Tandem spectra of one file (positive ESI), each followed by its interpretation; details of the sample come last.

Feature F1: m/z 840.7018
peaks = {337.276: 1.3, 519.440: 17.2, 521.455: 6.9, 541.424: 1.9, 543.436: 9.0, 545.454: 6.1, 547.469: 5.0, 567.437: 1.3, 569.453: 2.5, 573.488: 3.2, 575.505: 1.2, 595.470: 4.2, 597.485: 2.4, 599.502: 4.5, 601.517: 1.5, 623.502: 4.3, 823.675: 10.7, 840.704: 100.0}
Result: The ion is C53H94NO6+. Class: Glycerolipids. Estimated probability 0.96. Retention 580 s.
Fragment ions: m/z 337.276 C21H37O3+; m/z 519.440 C33H59O4+; m/z 521.455 C33H61O4+; m/z 541.424 C35H57O4+; m/z 545.454 C35H61O4+; m/z 573.488 C37H65O4+; m/z 575.505 C37H67O4+; m/z 595.470 C39H63O4+; m/z 597.485 C39H65O4+; m/z 599.502 C39H67O4+; m/z 601.517 C39H69O4+; m/z 623.502 C41H67O4+; m/z 840.704 C53H94NO6+ precursor

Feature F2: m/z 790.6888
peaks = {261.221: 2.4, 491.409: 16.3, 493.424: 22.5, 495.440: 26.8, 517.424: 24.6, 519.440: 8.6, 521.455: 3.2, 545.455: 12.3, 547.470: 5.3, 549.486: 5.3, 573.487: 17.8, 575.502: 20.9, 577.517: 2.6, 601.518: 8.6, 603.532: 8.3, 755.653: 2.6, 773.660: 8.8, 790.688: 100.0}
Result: The ion is C49H92NO6+. Class: Glycerolipids. Estimated probability 1.00. Retention 585 s.
Fragment ions: m/z 261.221 C18H29O+; m/z 491.409 C31H55O4+; m/z 493.424 C31H57O4+; m/z 495.440 C31H59O4+; m/z 517.424 C33H57O4+; m/z 519.440 C33H59O4+; m/z 521.455 C33H61O4+; m/z 545.455 C35H61O4+; m/z 547.470 C35H63O4+; m/z 549.486 C35H65O4+; m/z 573.487 C37H65O4+; m/z 575.502 C37H67O4+; m/z 577.517 C37H69O4+; m/z 601.518 C39H69O4+; m/z 603.532 C39H71O4+; m/z 755.653 C49H87O5+; m/z 790.688 C49H92NO6+ precursor

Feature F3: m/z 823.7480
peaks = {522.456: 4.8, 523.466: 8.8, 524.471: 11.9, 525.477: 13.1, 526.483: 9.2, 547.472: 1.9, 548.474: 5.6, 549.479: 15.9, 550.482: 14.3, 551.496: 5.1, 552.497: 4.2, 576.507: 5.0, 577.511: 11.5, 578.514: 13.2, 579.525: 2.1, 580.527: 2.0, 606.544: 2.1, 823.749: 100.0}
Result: The ion is C50H99N2O6+. Another ion of the same compound would help confirm this. Estimated probability 0.90. Retention 612 s.
Fragment ions: m/z 522.456 C32H60NO4+; m/z 524.471 C32H62NO4+; m/z 526.483 C32H64NO4+; m/z 547.472 C30H63N2O6+; m/z 549.479 C34H63NO4+•; m/z 550.482 C34H64NO4+; m/z 552.497 C34H66NO4+; m/z 577.511 C36H67NO4+•; m/z 578.514 C36H68NO4+; m/z 606.544 C38H72NO4+; m/z 823.749 C50H99N2O6+ precursor

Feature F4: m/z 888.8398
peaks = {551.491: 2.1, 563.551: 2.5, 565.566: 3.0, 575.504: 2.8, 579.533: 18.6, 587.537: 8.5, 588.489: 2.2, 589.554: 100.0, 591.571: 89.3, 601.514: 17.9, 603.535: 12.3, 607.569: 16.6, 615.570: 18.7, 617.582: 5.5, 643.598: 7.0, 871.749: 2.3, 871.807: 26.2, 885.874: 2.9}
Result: The ion is C57H110NO5+. Class: Glycerolipids. Estimated probability 0.99. Retention 665 s.
Fragment ions: m/z 579.533 C37H71O4+; m/z 589.554 C39H73O3+; m/z 591.571 C39H75O3+; m/z 603.535 C39H71O4+; m/z 607.569 C39H75O4+; m/z 615.570 C41H75O3+

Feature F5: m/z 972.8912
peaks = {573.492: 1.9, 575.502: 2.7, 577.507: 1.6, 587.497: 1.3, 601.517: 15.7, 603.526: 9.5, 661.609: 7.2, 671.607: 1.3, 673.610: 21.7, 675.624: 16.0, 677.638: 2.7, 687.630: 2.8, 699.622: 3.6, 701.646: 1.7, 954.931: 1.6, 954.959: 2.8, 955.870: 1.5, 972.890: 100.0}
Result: The ion is C62H118NO6+. Class: Glycerolipids. Estimated probability 1.00. Retention 681 s.
Fragment ions: m/z 573.492 C37H65O4+; m/z 575.502 C37H67O4+; m/z 601.517 C39H69O4+; m/z 603.526 C38H69NO4+•; m/z 673.610 C44H81O4+; m/z 687.630 C45H83O4+; m/z 699.622 C45H81NO4+•; m/z 701.646 C46H85O4+; m/z 955.870 C62H115O6+; m/z 972.890 C62H118NO6+ precursor

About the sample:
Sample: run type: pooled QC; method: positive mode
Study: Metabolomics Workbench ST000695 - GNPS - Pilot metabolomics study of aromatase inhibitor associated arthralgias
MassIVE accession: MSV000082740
